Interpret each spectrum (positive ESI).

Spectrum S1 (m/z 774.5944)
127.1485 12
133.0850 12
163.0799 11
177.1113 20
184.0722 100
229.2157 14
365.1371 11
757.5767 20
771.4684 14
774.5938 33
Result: Lipid: PC 35:1 (C43H84NO8P, [M+H]+). tR 516 s.
Annotated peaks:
m/z 774.5938 C43H85NO8P+ (precursor)
m/z 229.2157 C14H29O2+
m/z 184.0722 C5H15NO4P+
m/z 127.1485 C9H19+

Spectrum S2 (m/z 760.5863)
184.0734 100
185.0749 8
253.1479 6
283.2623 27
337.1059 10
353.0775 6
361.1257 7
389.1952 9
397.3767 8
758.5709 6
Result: Level 3: PC 34:1 | C42H82NO8P | [M+H]+. tR 600 s.
Annotated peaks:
m/z 283.2623 C18H35O2+
m/z 184.0734 C5H15NO4P+

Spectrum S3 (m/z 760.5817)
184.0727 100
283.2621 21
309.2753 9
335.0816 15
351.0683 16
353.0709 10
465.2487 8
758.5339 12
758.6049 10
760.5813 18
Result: Fragments are those of a phosphatidylcholine. Mass fits PC 34:1, C42H82NO8P, as [M+H]+. tR 594 s.
Annotated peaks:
m/z 760.5813 C42H83NO8P+ (precursor)
m/z 283.2621 C18H35O2+
m/z 184.0727 C5H15NO4P+

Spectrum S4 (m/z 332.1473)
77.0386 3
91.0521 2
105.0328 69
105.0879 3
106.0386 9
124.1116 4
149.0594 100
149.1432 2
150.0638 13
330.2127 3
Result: C18H18O5, seen as [M+NH4]+; assigned to Diethylene glycol dibenzoate, O=C(OCCOCCOC(=O)c1ccccc1)c1ccccc1. Confidence 0.95. tR 496 s.
Annotated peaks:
m/z 149.0594 C9H9O2+ (loss of C9H13NO3)
m/z 105.0328 C7H5O+ benzoyl
Candidates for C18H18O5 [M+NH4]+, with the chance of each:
0.95 Diethylene glycol dibenzoate, O=C(OCCOCCOC(=O)c1ccccc1)c1ccccc1
0.05 not listed

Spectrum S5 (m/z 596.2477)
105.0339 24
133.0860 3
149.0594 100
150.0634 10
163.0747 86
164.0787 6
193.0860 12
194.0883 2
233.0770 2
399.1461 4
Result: Ion C32H38NO10+, likely [M+NH4]+ of C32H34O10; structure open. Confidence 0.90. tR 450 s.
Annotated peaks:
m/z 193.0860 C11H13O3+
m/z 163.0747 C10H11O2+
m/z 149.0594 C9H9O2+
m/z 105.0339 C7H5O+

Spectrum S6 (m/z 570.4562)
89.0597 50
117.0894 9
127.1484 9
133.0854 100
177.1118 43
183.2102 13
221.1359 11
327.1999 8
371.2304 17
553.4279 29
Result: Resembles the [M+NH4]+ spectrum of Polidocanol (CCCCCCCCCCCCOCCOCCOCCOCCOCCOCCOCCOCCOCCO, m/z 600.4681); the precursor differs by -CH2O. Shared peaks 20, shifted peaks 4. Formula C29H60O9, [M+NH4]+. The formula is firmer than the structure. tR 453 s.
Annotated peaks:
m/z 553.4279 C29H61O9+ (loss of NH3)
m/z 327.1999 C14H31O8+
m/z 183.2102 C13H27+
m/z 177.1118 C8H17O4+
m/z 133.0854 C6H13O3+
m/z 127.1484 C9H19+
m/z 89.0597 C4H9O2+

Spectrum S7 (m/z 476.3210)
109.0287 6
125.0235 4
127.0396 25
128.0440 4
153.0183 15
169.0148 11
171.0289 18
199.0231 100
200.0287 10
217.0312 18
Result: Ion C24H46NO8+, likely [M+NH4]+ of C24H42O8; structure open. Confidence 0.92. tR 517 s.
Annotated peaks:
m/z 199.0231 C8H7O6+
m/z 171.0289 C7H7O5+
m/z 153.0183 C7H5O4+
m/z 109.0287 C6H5O2+
Candidates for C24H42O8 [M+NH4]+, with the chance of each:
0.08 tetrabutyl butane-1,2,3,4-tetracarboxylate, CCCCOC(=O)CC(C(=O)OCCCC)C(CC(=O)OCCCC)C(=O)OCCCC
0.06 tetratert-butyl butane-1,2,3,4-tetracarboxylate, CC(C)(C)OC(=O)CC(C(=O)OC(C)(C)C)C(CC(=O)OC(C)(C)C)C(=O)OC(C)(C)C
0.86 not listed

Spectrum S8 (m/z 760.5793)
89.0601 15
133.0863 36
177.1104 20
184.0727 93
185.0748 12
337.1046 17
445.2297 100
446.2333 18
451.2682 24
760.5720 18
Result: [M+H]+ of PC 34:1, C42H82NO8P (rule-based lipid annotation). tR 477 s.
Annotated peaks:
m/z 184.0727 C5H15NO4P+

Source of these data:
Organism or sample type: Homo sapiens
Mass spectrometer: maXis
Study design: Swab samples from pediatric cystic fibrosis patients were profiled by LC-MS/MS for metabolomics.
Clinical group: pediatric cystic fibrosis
Method: maXis LC-MS/MS
Study: Pediatric CF samples
